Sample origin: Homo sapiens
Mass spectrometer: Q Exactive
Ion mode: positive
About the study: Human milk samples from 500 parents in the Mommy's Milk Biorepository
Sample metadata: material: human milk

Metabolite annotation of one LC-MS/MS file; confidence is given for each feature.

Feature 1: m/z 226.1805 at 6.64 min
- 95.086 | 100 = C7H11+
- 173.133 | 95 = C13H17+ loss of 2 H2O + NH3
- 81.070 | 86 = C6H9+
- 90.977 | 81
- 107.086 | 59 = C8H11+
- 93.070 | 45 = C7H9+
- 131.086 | 41 = C10H11+ loss of C3H13NO2
- 67.055 | 39
- 163.148 | 33 = C12H19+ loss of CH5NO2
- 226.181 | 33 = C13H24NO2+ (precursor)
- 83.086 | 31 = C6H11+
- 109.101 | 29 = C8H13+
- 175.148 | 27
- 191.143 | 25 = C13H19O+ loss of H2O + NH3
- 149.133 | 24 = C11H17+ loss of C2H7NO2
- 209.154 | 23 = C13H21O2+ loss of NH3
- 147.117 | 23 = C11H15+ loss of C2H9NO2
- 121.101 | 23 = C9H13+
- 79.055 | 20 = C6H7+
- 69.070 | 20
- 97.101 | 19 = C7H13+
- 105.070 | 17 = C8H9+
- 55.055 | 16
- 91.054 | 15 = C7H7+
- 174.136 | 14
- 133.101 | 12
- 100.112 | 12
- 180.175 | 12 = C12H22N+ loss of CH2O2
- 111.081 | 11 = C7H11O+
- 119.086 | 11 = C9H11+
- 135.117 | 11 = C10H15+ loss of C3H9NO2
- 97.065 | 11 = C6H9O+
- 193.159 | 9
- 91.891 | 9
- 83.049 | 9 = C5H7O+
- 158.964 | 8
Best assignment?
Level 3: related to the [M+H-H2O]+ ion of Brassylic acid, O=C(O)CCCCCCCCCCCC(=O)O, with +HN -O (-0.9840 Da). Ion formula C13H24NO2+. The scaffold is a hypothesis.

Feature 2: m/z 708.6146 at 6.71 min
- 95.086 | 100 = C7H11+
- 411.347 | 96 = C25H47O4+
- 81.070 | 81 = C6H9+
- 71.086 | 67 = C5H11+
- 57.070 | 58 = C4H9+
- 109.101 | 48 = C8H13+
- 67.055 | 38 = C5H7+
- 85.101 | 36 = C6H13+
- 83.086 | 33 = C6H11+
- 69.070 | 23 = C5H9+
- 412.351 | 23
- 491.410 | 22 = C31H55O4+
- 155.143 | 19 = C10H19O+
- 91.892 | 19
- 123.117 | 17 = C9H15+
- 493.425 | 16 = C31H57O4+
- 121.101 | 16 = C9H13+
- 135.117 | 14 = C10H15+
- 55.055 | 14 = C4H7+
- 521.457 | 14 = C33H61O4+
- 137.133 | 13 = C10H17+
- 93.070 | 13 = C7H9+
- 183.174 | 12 = C12H23O+
- 79.054 | 12 = C6H7+
- 519.135 | 10
- 97.101 | 9 = C7H13+
- 519.441 | 9 = C33H59O4+
- 439.379 | 8 = C27H51O4+
- 658.378 | 8
- 111.117 | 8 = C8H15+
- 257.210 | 7
- 703.538 | 7
- 99.081 | 7 = C6H11O+
- 464.861 | 7
- 490.229 | 7
- 269.199 | 7
What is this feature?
Lipid: TG 40:2 (C43H78O6, [M+NH4]+).

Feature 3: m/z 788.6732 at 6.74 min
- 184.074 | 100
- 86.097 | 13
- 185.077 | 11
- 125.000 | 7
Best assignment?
No annotation.

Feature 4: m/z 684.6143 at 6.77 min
- 95.086 | 100 = C7H11+
- 57.070 | 86 = C4H9+
- 71.086 | 73 = C5H11+
- 467.410 | 59 = C29H55O4+
- 439.379 | 54 = C27H51O4+
- 109.101 | 50 = C8H13+
- 85.101 | 48 = C6H13+
- 81.070 | 47 = C6H9+
- 375.192 | 39
- 449.266 | 36
- 67.055 | 29 = C5H7+
- 83.086 | 24 = C6H11+
- 245.129 | 23
- 468.413 | 22
- 273.124 | 20
- 183.175 | 18 = C12H23O+
- 347.197 | 16
- 123.117 | 15 = C9H15+
- 69.070 | 14 = C5H9+
- 523.339 | 12
- 97.101 | 12 = C7H13+
- 333.182 | 12
- 495.441 | 11 = C31H59O4+
- 411.347 | 11 = C25H47O4+
- 450.269 | 10
- 211.206 | 10 = C14H27O+
- 440.383 | 10
- 155.143 | 9 = C10H19O+
- 91.893 | 8
- 102.128 | 8 = C6H16N+
- 137.133 | 7 = C10H17+
- 111.117 | 7 = C8H15+
- 305.187 | 6
- 376.195 | 6
- 319.203 | 6
- 231.113 | 6
What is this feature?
triacylglycerol; TG 38:0; C41H78O6; [M+NH4]+. Only the total of carbons and double bonds is known.

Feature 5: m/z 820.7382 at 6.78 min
- 95.086 | 100 = C7H11+
- 81.070 | 73 = C6H9+
- 57.070 | 57 = C4H9+
- 67.055 | 49 = C5H7+
- 109.101 | 49 = C8H13+
- 83.086 | 43 = C6H11+
- 71.086 | 42 = C5H11+
- 69.070 | 36 = C5H9+
- 97.101 | 29 = C7H13+
- 85.101 | 28 = C6H13+
- 521.457 | 23 = C33H61O4+
- 121.101 | 22 = C9H13+
- 123.117 | 19 = C9H15+
- 55.055 | 18 = C4H7+
- 184.074 | 16
- 135.117 | 15 = C10H15+
- 93.070 | 15 = C7H9+
- 522.460 | 12
- 107.086 | 11 = C8H11+
- 523.472 | 11 = C33H63O4+
- 111.117 | 11 = C8H15+
- 79.055 | 10 = C6H7+
- 96.089 | 10
- 183.175 | 9 = C12H23O+
- 137.133 | 7 = C10H17+
- 86.097 | 6
- 149.132 | 6 = C11H17+
- 110.105 | 6
- 265.253 | 6 = C18H33O+
- 111.081 | 5 = C7H11O+
What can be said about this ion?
Lipid: TG 48:2 (C51H94O6, [M+NH4]+).

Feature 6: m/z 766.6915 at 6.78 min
- 95.086 | 100 = C7H11+
- 57.070 | 69 = C4H9+
- 81.070 | 66 = C6H9+
- 467.410 | 61 = C29H55O4+
- 71.086 | 58 = C5H11+
- 85.101 | 49 = C6H13+
- 109.101 | 48 = C8H13+
- 67.055 | 43 = C5H7+
- 69.070 | 38 = C5H9+
- 83.086 | 38 = C6H11+
- 97.101 | 35 = C7H13+
- 468.413 | 24
- 164.009 | 21
- 123.117 | 19 = C9H15+
- 120.966 | 19
- 55.055 | 17 = C4H7+
- 521.458 | 13 = C33H61O4+
- 111.117 | 12 = C8H15+
- 121.101 | 12 = C9H13+
- 96.089 | 11
- 155.143 | 10 = C10H19O+
- 495.441 | 10 = C31H59O4+
- 549.488 | 10 = C35H65O4+
- 93.070 | 10 = C7H9+
- 183.174 | 10 = C12H23O+
- 135.117 | 9 = C10H15+
- 91.892 | 9
- 493.426 | 8 = C31H57O4+
- 184.073 | 7
- 137.133 | 7 = C10H17+
- 107.086 | 6 = C8H11+
- 265.253 | 6 = C18H33O+
- 469.417 | 6
- 146.982 | 5
- 86.097 | 5
- 151.148 | 4 = C11H19+
What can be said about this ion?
Ion formula probably C47H92NO6+.

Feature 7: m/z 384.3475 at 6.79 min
- 338.342 | 100 = C22H44NO+ loss of CH2O2
- 97.101 | 45 = C7H13+
- 69.070 | 44 = C5H9+
- 83.086 | 42 = C6H11+
- 95.086 | 35 = C7H11+
- 81.070 | 35 = C6H9+
- 321.316 | 30 = C22H41O+ loss of CH5NO2
- 57.070 | 28 = C4H9+
- 339.346 | 27
- 303.305 | 25 = C22H39+ loss of CH7NO3
- 135.117 | 24 = C10H15+
- 109.101 | 21 = C8H13+
- 71.086 | 20 = C5H11+
- 55.055 | 18 = C4H7+
- 111.117 | 17 = C8H15+
- 149.133 | 15 = C11H17+
- 67.055 | 14 = C5H7+
- 121.101 | 14 = C9H13+
- 114.091 | 14 = C6H12NO+
- 123.117 | 13 = C9H15+
- 107.086 | 13 = C8H11+
- 93.070 | 13 = C7H9+
- 111.081 | 12 = C7H11O+
- 100.076 | 12 = C5H10NO+
- 97.065 | 11 = C6H9O+
- 60.045 | 11 = C2H6NO+
- 128.107 | 11 = C7H14NO+
- 85.101 | 10 = C6H13+
- 163.148 | 10 = C12H19+
- 125.096 | 9 = C8H13O+
- 322.318 | 8
- 86.060 | 7 = C4H8NO+
- 142.123 | 5 = C8H16NO+
- 191.180 | 5 = C14H23+
- 153.127 | 4 = C10H17O+
- 125.133 | 4 = C9H17+
Identity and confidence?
C23H46NO3+; most likely C23H45NO3 as [M+H]+. No structure assigned. Confidence 0.98.

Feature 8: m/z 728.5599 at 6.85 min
- 337.274 | 100 = C21H37O3+
- 323.149 | 67
- 379.212 | 47
- 392.293 | 26 = C20H43NO4P+
- 338.278 | 24
- 81.070 | 22 = C6H9+
- 339.290 | 17 = C21H39O3+
- 95.086 | 17 = C7H11+
- 219.174 | 15 = C15H23O+
- 163.112 | 13 = C11H15O+
- 67.055 | 12 = C5H7+
- 83.049 | 12 = C5H7O+
- 471.203 | 11
- 415.176 | 11
- 69.070 | 11 = C5H9+
- 107.049 | 11 = C7H7O+
- 83.086 | 10 = C6H11+
- 109.101 | 10 = C8H13+
- 294.316 | 9 = C20H40N+
- 97.101 | 8 = C7H13+
- 121.101 | 7 = C9H13+
- 149.060 | 7 = C9H9O2+
- 55.055 | 6 = C4H7+
- 489.212 | 6
- 93.070 | 6 = C7H9+
- 79.054 | 5 = C6H7+
- 107.086 | 5 = C8H11+
- 393.296 | 5
- 135.117 | 5 = C10H15+
- 307.300 | 5 = C21H39O+
- 57.034 | 4 = C3H5O+
- 123.117 | 4 = C9H15+
- 340.293 | 4
- 57.070 | 4 = C4H9+
- 119.086 | 4 = C9H11+
- 390.278 | 4 = C20H41NO4P+
Which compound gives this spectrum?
Composition C41H79NO7P+; not identified further. Likely class: Glycerophospholipids. Confidence 0.98.

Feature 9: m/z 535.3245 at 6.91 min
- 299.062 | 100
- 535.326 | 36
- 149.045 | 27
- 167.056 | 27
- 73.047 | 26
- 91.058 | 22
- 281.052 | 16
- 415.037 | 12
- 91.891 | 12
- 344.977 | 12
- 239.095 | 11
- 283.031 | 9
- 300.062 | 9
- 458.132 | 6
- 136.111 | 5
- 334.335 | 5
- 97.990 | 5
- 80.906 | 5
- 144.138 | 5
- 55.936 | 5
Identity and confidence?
No confident match or formula.

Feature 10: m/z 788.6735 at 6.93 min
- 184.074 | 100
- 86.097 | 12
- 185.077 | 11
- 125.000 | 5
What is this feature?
Unknown.

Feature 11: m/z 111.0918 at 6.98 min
- 111.092 | 100 = C6H11N2+ (precursor)
- 70.066 | 17 = C4H8N+ loss of C2H3N
- 71.061 | 6 = C3H7N2+ loss of C3H4
- 69.045 | 6 = C3H5N2+ loss of C3H6
- 85.076 | 3 = C4H9N2+ loss of C2H2
- 68.050 | 2 = C4H6N+ loss of C2H5N
- 95.061 | 2 = C5H7N2+ loss of CH4
- 83.049 | 2
- 55.055 | 1 = C4H7+ loss of C2H4N2
- 96.081 | 1
- 93.045 | 1
- 88.005 | 1
- 91.892 | 1
- 56.050 | 1 = C3H6N+ loss of C3H5N
- 58.066 | 1 = C3H8N+ loss of C3H3N
- 81.034 | 1
- 83.061 | 1 = C4H7N2+ loss of C2H4
- 94.065 | 1 = C6H8N+ loss of NH3
- 54.034 | 1 = C3H4N+ loss of C3H7N
- 82.065 | 1 = C5H8N+ loss of CH3N
- 97.076 | 1 = C5H9N2+ loss of CH2
- 69.034 | 1
Which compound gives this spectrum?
Composition C6H11N2+; not identified further. Confidence 1.00.

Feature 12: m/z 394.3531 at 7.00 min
- 195.123 | 100 = C8H19O5+
- 89.060 | 90
- 133.086 | 56
- 151.097 | 13 = C6H15O4+
- 107.070 | 9 = C4H11O3+
- 177.113 | 7
- 196.126 | 7
- 75.998 | 5
- 85.101 | 5 = C6H13+
- 57.070 | 5 = C4H9+
- 69.070 | 5 = C5H9+
- 325.008 | 4
- 70.004 | 4
What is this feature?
C21H48NO5+; most likely C21H44O5 as [M+NH4]+. No structure assigned. Likely class: Organooxygen compounds. Confidence 0.98.
Ranked candidates for C21H44O5 [M+NH4]+: 2-[2-[2-(2-tridecoxyethoxy)ethoxy]ethoxy]ethanol, CCCCCCCCCCCCCOCCOCCOCCOCCO: 0.13; 2-[2-[2-(2-tridecan-7-yloxyethoxy)ethoxy]ethoxy]ethanol, CCCCCCC(CCCCCC)OCCOCCOCCOCCO: 0.06; CCCCCCCCCCCC(C)OCCOCCOCCOCCO (in silico): 0.04; other: 0.77

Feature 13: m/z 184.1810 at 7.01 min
- 113.107 | 100 = C6H13N2+ loss of C4H9N
- 72.081 | 95 = C4H10N+
- 114.092 | 46
- 141.139 | 36 = C8H17N2+ loss of C2H5N
- 117.980 | 20
- 98.097 | 20 = C6H12N+ loss of C4H10N2
- 96.081 | 18 = C6H10N+ loss of C4H12N2
- 116.972 | 15
- 115.964 | 14
- 114.956 | 14
- 184.181 | 12 = C10H22N3+ (precursor)
- 167.082 | 10
- 161.970 | 10
- 139.123 | 9 = C8H15N2+ loss of C2H7N
- 142.123 | 9
- 70.066 | 9 = C4H8N+
- 97.076 | 8 = C5H9N2+ loss of C5H13N
- 114.111 | 7
- 144.066 | 6
- 126.055 | 6
- 111.092 | 5 = C6H11N2+ loss of C4H11N
- 149.071 | 5
- 112.100 | 5
- 132.967 | 4
- 95.061 | 4 = C5H7N2+ loss of C5H15N
- 139.988 | 4
What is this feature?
Composition C10H22N3+; not identified further. Confidence 0.94.

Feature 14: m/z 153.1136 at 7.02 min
- 112.087 | 100 = C5H10N3+ loss of C2H3N
- 108.045 | 91
- 126.055 | 64
- 153.114 | 57 = C7H13N4+ (precursor)
- 125.071 | 57
- 111.092 | 42 = C6H11N2+ loss of CH2N2
- 110.072 | 34 = C5H8N3+ loss of C2H5N
- 136.087 | 26 = C7H10N3+ loss of NH3
- 95.061 | 25 = C5H7N2+ loss of C2H6N2
- 70.066 | 24 = C4H8N+ loss of C3H5N3
- 58.066 | 20 = C3H8N+ loss of C4H5N3
- 59.074 | 18
- 135.055 | 16
- 85.076 | 13 = C4H9N2+ loss of C3H4N2
- 111.079 | 10
- 112.051 | 10
- 107.061 | 10 = C6H7N2+ loss of CH6N2
- 113.090 | 9
- 135.092 | 9
- 114.103 | 8 = C5H12N3+ loss of C2HN
- 113.108 | 8 = C6H13N2+ loss of CN2
- 83.061 | 7 = C4H7N2+ loss of C3H6N2
- 136.076 | 7
- 68.050 | 7 = C4H6N+ loss of C3H7N3
- 71.061 | 6 = C3H7N2+ loss of C4H6N2
- 109.048 | 6
- 124.087 | 5 = C6H10N3+ loss of CH3N
- 138.067 | 5
- 96.064 | 5
- 109.076 | 5 = C6H9N2+ loss of CH4N2
- 124.076 | 5
- 95.024 | 5
- 72.081 | 5 = C4H10N+ loss of C3H3N3
- 108.081 | 5
- 69.045 | 5 = C3H5N2+ loss of C4H8N2
- 96.044 | 4
What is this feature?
Composition C7H13N4+; not identified further. Confidence 0.99.

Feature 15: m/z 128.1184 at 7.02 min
- 111.092 | 100 = C6H11N2+ loss of NH3
- 70.066 | 59 = C4H8N+ loss of C2H6N2
- 85.076 | 44 = C4H9N2+ loss of C2H5N
- 59.061 | 34 = C2H7N2+ loss of C4H7N
- 60.045 | 18
- 128.118 | 17 = C6H14N3+ (precursor)
- 83.061 | 9 = C4H7N2+ loss of C2H7N
- 112.095 | 8
- 72.081 | 6 = C4H10N+ loss of C2H4N2
- 109.048 | 5
What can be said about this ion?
Composition C6H14N3+; not identified further. Confidence 1.00.
Ranked candidates for C6H13N3 [M+H]+: 2-(2-methyl-4,5-dihydroimidazol-1-yl)ethanamine, CC1=NCCN1CCN: 0.10; other: 0.90

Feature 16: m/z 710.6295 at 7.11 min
- 95.086 | 100 = C7H11+
- 57.070 | 86 = C4H9+
- 81.070 | 70 = C6H9+
- 71.086 | 65 = C5H11+
- 411.347 | 49 = C25H47O4+
- 109.101 | 49 = C8H13+
- 85.101 | 44 = C6H13+
- 67.055 | 41 = C5H7+
- 83.086 | 33 = C6H11+
- 69.070 | 30 = C5H9+
- 412.351 | 24
- 155.143 | 19 = C10H19O+
- 493.425 | 17 = C31H57O4+
- 97.101 | 17 = C7H13+
- 123.117 | 16 = C9H15+
- 183.175 | 15 = C12H23O+
- 55.055 | 14 = C4H7+
- 439.379 | 11 = C27H51O4+
- 135.117 | 10 = C10H15+
- 91.891 | 10
- 467.410 | 10 = C29H55O4+
- 137.133 | 9 = C10H17+
- 121.101 | 8 = C9H13+
- 110.105 | 8
- 96.089 | 8
- 494.429 | 7
- 82.073 | 7
- 79.055 | 7 = C6H7+
- 107.086 | 7 = C8H11+
- 165.164 | 7 = C12H21+
- 521.458 | 6 = C33H61O4+
- 211.206 | 6 = C14H27O+
- 93.070 | 6 = C7H9+
- 111.117 | 6 = C8H15+
- 72.089 | 6
- 615.970 | 5
What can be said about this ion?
C43H84NO6+; most likely C43H80O6 as [M+NH4]+. No structure assigned. Likely class: Glycerolipids. Confidence 0.99.

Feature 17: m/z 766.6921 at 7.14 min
- 95.086 | 100 = C7H11+
- 57.070 | 76 = C4H9+
- 81.070 | 69 = C6H9+
- 467.410 | 64 = C29H55O4+
- 71.086 | 60 = C5H11+
- 109.101 | 51 = C8H13+
- 67.055 | 39 = C5H7+
- 83.086 | 35 = C6H11+
- 69.070 | 35 = C5H9+
- 85.101 | 34 = C6H13+
- 468.414 | 23
- 97.101 | 23 = C7H13+
- 121.101 | 19 = C9H13+
- 55.055 | 17 = C4H7+
- 123.117 | 17 = C9H15+
- 521.457 | 15 = C33H61O4+
- 493.425 | 13 = C31H57O4+
- 135.117 | 13 = C10H15+
- 93.070 | 12 = C7H9+
- 549.488 | 12 = C35H65O4+
- 111.117 | 11 = C8H15+
- 79.055 | 9 = C6H7+
- 91.891 | 9
- 495.440 | 8
- 107.086 | 7 = C8H11+
- 183.175 | 7 = C12H23O+
- 137.133 | 7 = C10H17+
- 550.492 | 7
- 494.428 | 6
- 577.520 | 6 = C37H69O4+
- 155.143 | 6 = C10H19O+
- 265.253 | 6 = C18H33O+
- 469.416 | 6
- 82.074 | 5
- 211.206 | 5 = C14H27O+
- 110.105 | 5
What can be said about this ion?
triacylglycerol; TG 44:1; C47H88O6; [M+NH4]+.

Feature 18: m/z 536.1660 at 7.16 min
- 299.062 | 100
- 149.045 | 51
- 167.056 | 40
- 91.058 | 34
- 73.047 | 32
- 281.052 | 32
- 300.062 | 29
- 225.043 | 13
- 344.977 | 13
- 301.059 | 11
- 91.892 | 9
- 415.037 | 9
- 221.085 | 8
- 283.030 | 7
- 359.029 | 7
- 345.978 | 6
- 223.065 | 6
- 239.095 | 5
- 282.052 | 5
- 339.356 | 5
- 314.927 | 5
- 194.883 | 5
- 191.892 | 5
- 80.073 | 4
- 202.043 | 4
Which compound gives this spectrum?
No annotation.
